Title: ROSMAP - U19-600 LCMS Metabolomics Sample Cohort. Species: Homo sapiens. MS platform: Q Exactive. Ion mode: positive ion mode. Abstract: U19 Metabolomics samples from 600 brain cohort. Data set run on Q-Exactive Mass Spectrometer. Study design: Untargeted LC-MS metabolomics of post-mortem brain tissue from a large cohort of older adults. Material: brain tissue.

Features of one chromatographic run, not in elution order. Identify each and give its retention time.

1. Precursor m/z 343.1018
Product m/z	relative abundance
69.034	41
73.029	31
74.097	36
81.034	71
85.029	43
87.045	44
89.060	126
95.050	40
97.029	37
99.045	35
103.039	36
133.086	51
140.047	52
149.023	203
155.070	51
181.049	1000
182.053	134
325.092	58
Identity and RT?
Composition C15H19O9+; not identified further. Estimated probability 0.95. Eluted at 2.87 min.
Peak formulas, by exact mass: 181.049: C9H9O4+; 155.070: C8H11O3+; 149.023: C8H5O3+; 133.086: C6H13O3+; 89.060: C4H9O2+; 87.045: C4H7O2+; 85.029: C4H5O2+; 81.034: C5H5O+; 69.034: C4H5O+
Structure candidates, most likely first: COc1cc(C(=O)OCC2OC(O)C(O)C(O)C2O)cc(OC)c1O as [M+H-H2O]+, p=30%; Benzoic acid + 1O, 2MeO, O-Hex, COc1cc(C(=O)OC2OC(CO)C(O)C(O)C2O)cc(OC)c1O as [M+H-H2O]+, p=4%; COc1cc2cc(OC)c1OC1OC(COC2=O)C(O)C(O)C1O as [M+H]+, p=4%; other, p=62%

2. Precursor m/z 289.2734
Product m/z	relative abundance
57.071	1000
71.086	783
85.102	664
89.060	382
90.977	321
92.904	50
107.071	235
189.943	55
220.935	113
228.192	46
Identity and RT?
Ion C17H37O3+, likely [M+H]+ of C17H36O3; structure open. Estimated probability 0.97. Eluted at 6.12 min.
Peak formulas, by exact mass: 107.071: C4H11O3+; 85.102: C6H13+; 71.086: C5H11+; 57.071: C4H9+
Structure candidates for C17H36O3 [M+H]+, most likely first: 2-(2-tridecoxyethoxy)ethanol, CCCCCCCCCCCCCOCCOCCO, p=30%; 2-[2-(11-methyldodecoxy)ethoxy]ethanol, CC(C)CCCCCCCCCCOCCOCCO, p=4%; other, p=66%

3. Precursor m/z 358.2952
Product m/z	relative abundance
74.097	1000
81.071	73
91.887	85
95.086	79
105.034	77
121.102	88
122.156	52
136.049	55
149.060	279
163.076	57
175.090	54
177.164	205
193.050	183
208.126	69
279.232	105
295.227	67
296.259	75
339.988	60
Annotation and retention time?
Composition C20H40NO4+; not identified further. Estimated probability 0.94. Eluted at 4.33 min.
Peak formulas, by exact mass: 296.259: C18H34NO2+; 295.227: C18H31O3+; 279.232: C18H31O2+; 177.164: C13H21+; 163.076: C10H11O2+; 149.060: C9H9O2+; 121.102: C9H13+; 105.034: C7H5O+; 95.086: C7H11+; 81.071: C6H9+; 74.097: C4H12N+

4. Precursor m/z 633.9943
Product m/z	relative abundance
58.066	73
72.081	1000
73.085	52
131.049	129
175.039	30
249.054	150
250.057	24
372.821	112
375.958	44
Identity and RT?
C23H12BrF3N7O7+ fits the precursor and fragments; [M+H]+ of C23H11BrF3N7O7. Structure not assigned. Eluted at 3.98 min.
Peak formulas, by exact mass: 131.049: C9H7O+

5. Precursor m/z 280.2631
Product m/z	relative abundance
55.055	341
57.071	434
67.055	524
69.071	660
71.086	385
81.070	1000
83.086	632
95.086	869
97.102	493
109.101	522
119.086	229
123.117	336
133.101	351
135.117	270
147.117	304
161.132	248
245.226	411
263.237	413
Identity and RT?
Composition C18H34NO+; not identified further. Estimated probability 1.00. Eluted at 5.12 min.
Peak formulas, by exact mass: 245.226: C18H29+; 147.117: C11H15+; 135.117: C10H15+; 133.101: C10H13+; 123.117: C9H15+; 119.086: C9H11+; 109.101: C8H13+; 97.102: C7H13+; 95.086: C7H11+; 83.086: C6H11+; 81.070: C6H9+; 71.086: C5H11+; 69.071: C5H9+; 67.055: C5H7+; 57.071: C4H9+; 55.055: C4H7+

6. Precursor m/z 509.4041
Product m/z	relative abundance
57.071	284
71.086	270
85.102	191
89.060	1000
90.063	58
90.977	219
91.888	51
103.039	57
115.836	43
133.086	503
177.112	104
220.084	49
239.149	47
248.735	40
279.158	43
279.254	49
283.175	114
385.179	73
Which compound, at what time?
Ion C27H57O8+, likely [M+H]+ of C27H56O8; structure open. Estimated probability 0.95. Eluted at 6.22 min.
Peak formulas, by exact mass: 283.175: C12H27O7+; 239.149: C10H23O6+; 103.039: C4H7O3+; 85.102: C6H13+; 71.086: C5H11+; 57.071: C4H9+
Structure candidates for C27H56O8 [M+H]+, most likely first: CCCCCCCCCCCCCOCCOCCOCCOCCOCCOCCOCCO, p=30%; CC(C)CCCCCCCCCCOCCOCCOCCOCCOCCOCCOCCO, p=10%; other, p=60%

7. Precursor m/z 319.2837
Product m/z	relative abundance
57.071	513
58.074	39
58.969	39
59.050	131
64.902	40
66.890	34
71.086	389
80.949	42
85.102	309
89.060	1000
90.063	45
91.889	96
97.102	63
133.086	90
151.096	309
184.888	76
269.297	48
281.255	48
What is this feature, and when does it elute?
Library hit: Triethylene Glycol Monododecyl Ether; C18H38O4; [M+H]+; CCCCCCCCCCCCOCCOCCOCCO. Chain isomers are possible. Eluted at 6.08 min.
Peak formulas, by exact mass: 151.096: C6H15O4+; 97.102: C7H13+; 85.102: C6H13+; 71.086: C5H11+; 57.071: C4H9+

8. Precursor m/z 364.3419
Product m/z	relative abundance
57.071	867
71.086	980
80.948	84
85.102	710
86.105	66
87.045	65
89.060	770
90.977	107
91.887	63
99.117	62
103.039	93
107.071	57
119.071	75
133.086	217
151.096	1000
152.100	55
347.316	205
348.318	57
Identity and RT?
Ion C20H46NO4+, likely [M+NH4]+ of C20H42O4; structure open. Estimated probability 0.99. Eluted at 6.25 min.
Peak formulas, by exact mass: 347.316: C20H43O4+; 151.096: C6H15O4+; 119.071: C5H11O3+; 107.071: C4H11O3+; 103.039: C4H7O3+; 99.117: C7H15+; 87.045: C4H7O2+; 85.102: C6H13+; 71.086: C5H11+; 57.071: C4H9+
Structure candidates for C20H42O4 [M+NH4]+, most likely first: 2-[2-(2-tetradecoxyethoxy)ethoxy]ethanol, CCCCCCCCCCCCCCOCCOCCOCCO, p=44%; other, p=56%

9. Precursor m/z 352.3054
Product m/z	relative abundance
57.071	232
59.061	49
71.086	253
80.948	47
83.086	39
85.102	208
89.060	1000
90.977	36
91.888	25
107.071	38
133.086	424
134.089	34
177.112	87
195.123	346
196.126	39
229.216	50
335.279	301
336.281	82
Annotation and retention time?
Ion C18H42NO5+, likely [M+NH4]+ of C18H38O5; structure open. Likely class: Organooxygen compounds. Estimated probability 0.96. Eluted at 5.40 min.
Peak formulas, by exact mass: 195.123: C8H19O5+; 85.102: C6H13+; 71.086: C5H11+; 57.071: C4H9+
Structure candidates for C18H38O5 [M+NH4]+, most likely first: 2-[2-[2-(2-decoxyethoxy)ethoxy]ethoxy]ethanol, CCCCCCCCCCOCCOCCOCCOCCO, p=37%; 2-[2-[2-[2-(8-methylnonoxy)ethoxy]ethoxy]ethoxy]ethanol, CC(C)CCCCCCCOCCOCCOCCOCCO, p=5%; other, p=58%

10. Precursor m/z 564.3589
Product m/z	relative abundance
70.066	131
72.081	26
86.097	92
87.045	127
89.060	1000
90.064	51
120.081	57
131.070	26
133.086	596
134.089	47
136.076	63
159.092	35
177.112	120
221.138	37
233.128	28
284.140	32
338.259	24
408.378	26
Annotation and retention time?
Composition C24H54NO13+; not identified further. Estimated probability 1.00. Eluted at 2.73 min.
Peak formulas, by exact mass: 177.112: C8H17O4+; 133.086: C6H13O3+; 89.060: C4H9O2+; 87.045: C4H7O2+

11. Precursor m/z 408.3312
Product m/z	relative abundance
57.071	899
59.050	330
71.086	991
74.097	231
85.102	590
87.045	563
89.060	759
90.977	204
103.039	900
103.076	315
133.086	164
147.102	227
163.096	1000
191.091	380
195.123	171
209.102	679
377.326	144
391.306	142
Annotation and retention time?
Composition C21H46NO6+; not identified further. Estimated probability 0.99. Eluted at 6.05 min.
Peak formulas, by exact mass: 391.306: C21H43O6+; 209.102: C8H17O6+; 195.123: C8H19O5+; 191.091: C8H15O5+; 163.096: C7H15O4+; 147.102: C7H15O3+; 103.076: C5H11O2+; 103.039: C4H7O3+; 87.045: C4H7O2+; 85.102: C6H13+; 71.086: C5H11+; 59.050: C3H7O+; 57.071: C4H9+

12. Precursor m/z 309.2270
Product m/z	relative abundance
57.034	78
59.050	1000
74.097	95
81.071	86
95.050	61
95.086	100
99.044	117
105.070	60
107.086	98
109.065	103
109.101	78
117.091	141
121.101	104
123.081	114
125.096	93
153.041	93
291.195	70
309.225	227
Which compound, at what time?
Ion C15H33O6+, likely [M+H]+ of C15H32O6; structure open. Likely class: Organooxygen compounds. Estimated probability 0.95. Eluted at 3.12 min.
Peak formulas, by exact mass: 309.225: C15H33O6+ (precursor); 153.041: C4H9O6+; 125.096: C8H13O+; 123.081: C8H11O+; 121.101: C9H13+; 117.091: C6H13O2+; 109.101: C8H13+; 109.065: C7H9O+; 107.086: C8H11+; 105.070: C8H9+; 99.044: C5H7O2+; 95.086: C7H11+; 95.050: C6H7O+; 81.071: C6H9+; 59.050: C3H7O+; 57.034: C3H5O+
Structure candidates for C15H32O6 [M+H]+, most likely first: PPG (5), CC(O)COC(C)COC(C)COC(C)COC(C)CO, p=12%; other, p=88%

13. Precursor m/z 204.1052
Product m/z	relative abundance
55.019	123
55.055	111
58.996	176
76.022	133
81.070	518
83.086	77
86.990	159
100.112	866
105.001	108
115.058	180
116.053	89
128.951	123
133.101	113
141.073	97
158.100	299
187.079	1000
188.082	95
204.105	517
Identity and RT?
Ion C9H18NO2S+, likely [M+H]+ of C9H17NO2S; structure open. Estimated probability 0.97. Eluted at 2.75 min.
Peak formulas, by exact mass: 204.105: C9H18NO2S+ (precursor); 187.079: C9H15O2S+; 158.100: C8H16NS+; 141.073: C8H13S+; 116.053: C5H10NS+; 115.058: C6H11S+; 105.001: C3H5O2S+; 100.112: C6H14N+; 86.990: C3H3OS+; 83.086: C6H11+; 81.070: C6H9+; 76.022: C2H6NS+; 58.996: C2H3S+; 55.055: C4H7+; 55.019: C3H3O+
Structure candidates for C9H17NO2S [M+H]+, most likely first: 2-pentyl-1,3-thiazolidine-4-carboxylic acid, CCCCCC1NC(C(=O)O)CS1, p=27%; 2-pentan-2-yl-1,3-thiazolidine-4-carboxylic acid, CCCC(C)C1NC(C(=O)O)CS1, p=12%; CC(C)CCC1NC(C(=O)O)CS1 (in silico), p=4%; CCC(C)CC1NC(C(=O)O)CS1 (in silico), p=3%; other, p=54%

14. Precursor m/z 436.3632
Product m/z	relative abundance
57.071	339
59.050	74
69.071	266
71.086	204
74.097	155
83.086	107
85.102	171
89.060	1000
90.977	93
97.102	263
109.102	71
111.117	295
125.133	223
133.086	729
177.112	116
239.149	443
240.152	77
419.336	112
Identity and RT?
Ion C23H50NO6+, likely [M+NH4]+ of C23H46O6; structure open. Estimated probability 0.94. Eluted at 5.84 min.
Peak formulas, by exact mass: 239.149: C10H23O6+; 125.133: C9H17+; 111.117: C8H15+; 109.102: C8H13+; 97.102: C7H13+; 85.102: C6H13+; 83.086: C6H11+; 71.086: C5H11+; 69.071: C5H9+; 59.050: C3H7O+; 57.071: C4H9+
Structure candidates for C23H46O6 [M+NH4]+, most likely first: CCCCCCCCCCCC1COCCOCCOCCOCCOCCO1 (in silico), p=7%; CCCCCCCCCCCC=COCCOCCOCCOCCOCCO (in silico), p=5%; other, p=88%

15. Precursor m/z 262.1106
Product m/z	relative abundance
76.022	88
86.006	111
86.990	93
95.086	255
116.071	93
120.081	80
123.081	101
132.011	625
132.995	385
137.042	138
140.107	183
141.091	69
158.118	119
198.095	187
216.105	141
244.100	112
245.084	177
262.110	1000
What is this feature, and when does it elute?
Ion C11H20NO4S+, likely [M+H]+ of C11H19NO4S; structure open. Likely class: Carboxylic acids and derivatives. Estimated probability 0.92. Eluted at 2.35 min.
Peak formulas, by exact mass: 262.110: C11H20NO4S+ (precursor); 245.084: C11H17O4S+; 216.105: C10H18NO2S+; 198.095: C10H16NOS+; 158.118: C8H16NO2+; 141.091: C8H13O2+; 140.107: C8H14NO+; 137.042: C8H9S+; 132.995: C4H5O3S+; 132.011: C4H6NO2S+; 123.081: C8H11O+; 120.081: C8H10N+; 116.071: C5H10NO2+; 95.086: C7H11+; 86.990: C3H3OS+; 86.006: C3H4NS+; 76.022: C2H6NS+
Structure candidates for C11H19NO4S [M+H]+, most likely first: O=C(O)CCCCCCC1NC(C(=O)O)CS1 (in silico), p=18%; other, p=82%

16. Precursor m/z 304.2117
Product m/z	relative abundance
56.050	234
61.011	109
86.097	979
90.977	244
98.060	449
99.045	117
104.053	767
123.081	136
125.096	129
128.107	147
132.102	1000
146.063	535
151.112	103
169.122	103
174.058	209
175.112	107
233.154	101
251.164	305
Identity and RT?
Ion C15H30NO5+, likely [M+H]+ of C15H29NO5; structure open. Estimated probability 0.94. Eluted at 2.96 min.
Peak formulas, by exact mass: 251.164: C15H23O3+; 233.154: C15H21O2+; 175.112: C12H15O+; 169.122: C10H17O2+; 151.112: C10H15O+; 132.102: C6H14NO2+; 128.107: C7H14NO+; 125.096: C8H13O+; 123.081: C8H11O+; 99.045: C5H7O2+; 98.060: C5H8NO+; 86.097: C5H12N+; 56.050: C3H6N+

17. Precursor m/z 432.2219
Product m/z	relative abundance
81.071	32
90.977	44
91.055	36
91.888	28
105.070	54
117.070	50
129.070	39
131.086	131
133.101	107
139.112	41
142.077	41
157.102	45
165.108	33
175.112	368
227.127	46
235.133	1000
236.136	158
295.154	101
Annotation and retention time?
Ion C20H34NO9+, likely [M+NH4]+ of C20H30O9; structure open. Estimated probability 0.96. Eluted at 4.01 min.
Peak formulas, by exact mass: 295.154: C16H23O5+; 235.133: C14H19O3+; 175.112: C12H15O+; 157.102: C12H13+; 139.112: C9H15O+; 133.101: C10H13+; 131.086: C10H11+; 117.070: C9H9+; 105.070: C8H9+

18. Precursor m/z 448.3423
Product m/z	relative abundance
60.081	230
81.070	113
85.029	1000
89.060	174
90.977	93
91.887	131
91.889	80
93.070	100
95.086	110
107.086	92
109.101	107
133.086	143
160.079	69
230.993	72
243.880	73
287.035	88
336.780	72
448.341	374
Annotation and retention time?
Composition C27H46NO4+; not identified further. Estimated probability 0.99. Eluted at 5.25 min.
Peak formulas, by exact mass: 448.341: C27H46NO4+ (precursor); 109.101: C8H13+; 107.086: C8H11+; 95.086: C7H11+; 93.070: C7H9+; 85.029: C4H5O2+; 81.070: C6H9+; 60.081: C3H10N+

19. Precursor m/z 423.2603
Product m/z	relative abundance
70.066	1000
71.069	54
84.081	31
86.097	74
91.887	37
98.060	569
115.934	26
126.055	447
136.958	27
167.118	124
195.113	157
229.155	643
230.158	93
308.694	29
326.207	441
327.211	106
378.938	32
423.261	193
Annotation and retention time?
Ion C21H35N4O5+, likely [M+H]+ of C21H34N4O5; structure open. Likely class: Polypeptides. Estimated probability 1.00. Eluted at 2.33 min.
Peak formulas, by exact mass: 423.261: C21H35N4O5+ (precursor); 229.155: C11H21N2O3+; 195.113: C10H15N2O2+; 167.118: C9H15N2O+; 126.055: C6H8NO2+; 98.060: C5H8NO+; 86.097: C5H12N+; 70.066: C4H8N+
Structure candidates for C21H34N4O5 [M+H]+, most likely first: CC(C)CC(NC(=O)C1CCCN1C(=O)C1CCCN1C(=O)C1CCCN1)C(=O)O (in silico), p=9%; CCC(C)C(NC(=O)C1CCCN1C(=O)C1CCCN1C(=O)C1CCCN1)C(=O)O (in silico), p=9%; other, p=82%

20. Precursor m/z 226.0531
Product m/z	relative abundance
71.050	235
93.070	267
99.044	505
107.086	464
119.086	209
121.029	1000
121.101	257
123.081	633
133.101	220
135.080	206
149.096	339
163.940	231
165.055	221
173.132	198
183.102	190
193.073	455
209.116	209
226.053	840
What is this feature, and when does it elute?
C10H12NO3S+ fits the precursor and fragments; [M+H]+ of C10H11NO3S. Structure not assigned. Eluted at 2.65 min.
Peak formulas, by exact mass: 226.053: C10H12NO3S+ (precursor); 193.073: C10H11NO3+•; 165.055: C9H9O3+; 135.080: C9H11O+; 123.081: C8H11O+; 121.029: C7H5O2+; 119.086: C9H11+; 107.086: C8H11+; 99.044: C5H7O2+; 93.070: C7H9+; 71.050: C4H7O+

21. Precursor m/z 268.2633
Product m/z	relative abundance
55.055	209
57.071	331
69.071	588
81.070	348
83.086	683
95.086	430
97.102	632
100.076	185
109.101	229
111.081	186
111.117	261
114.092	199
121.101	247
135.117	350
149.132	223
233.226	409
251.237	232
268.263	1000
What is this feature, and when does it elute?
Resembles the [M+H]+ spectrum of FA 18:1 amide (m/z 282.2791); the precursor differs by -CH2. (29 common, 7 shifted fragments) That gives C17H33NO ([M+H]+). Likely change: one CH2 fewer (demethylated form or lower homolog). Eluted at 6.29 min.
Peak formulas, by exact mass: 268.263: C17H34NO+ (precursor); 251.237: C17H31O+; 233.226: C17H29+; 135.117: C10H15+; 121.101: C9H13+; 114.092: C6H12NO+; 111.117: C8H15+; 111.081: C7H11O+; 109.101: C8H13+; 100.076: C5H10NO+; 97.102: C7H13+; 95.086: C7H11+; 83.086: C6H11+; 81.070: C6H9+; 69.071: C5H9+; 57.071: C4H9+; 55.055: C4H7+

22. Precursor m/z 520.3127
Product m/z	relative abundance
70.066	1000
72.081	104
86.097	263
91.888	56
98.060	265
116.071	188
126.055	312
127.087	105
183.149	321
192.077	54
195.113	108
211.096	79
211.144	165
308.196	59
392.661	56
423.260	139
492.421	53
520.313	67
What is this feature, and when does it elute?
Ion C26H42N5O6+, likely [M+H]+ of C26H41N5O6; structure open. Estimated probability 0.97. Eluted at 2.62 min.
Peak formulas, by exact mass: 520.313: C26H42N5O6+ (precursor); 423.260: C21H35N4O5+; 211.144: C11H19N2O2+; 195.113: C10H15N2O2+; 192.077: C9H10N3O2+; 183.149: C10H19N2O+; 127.087: C6H11N2O+; 126.055: C6H8NO2+; 116.071: C5H10NO2+; 98.060: C5H8NO+; 86.097: C5H12N+; 72.081: C4H10N+; 70.066: C4H8N+
Structure candidates for C26H41N5O6 [M+H]+, most likely first: CC(C)CC(NC(=O)C1CCCN1C(=O)C1CCCN1C(=O)C1CCCN1)C(=O)N1CCCC1C(=O)O (in silico), p=11%; other, p=89%
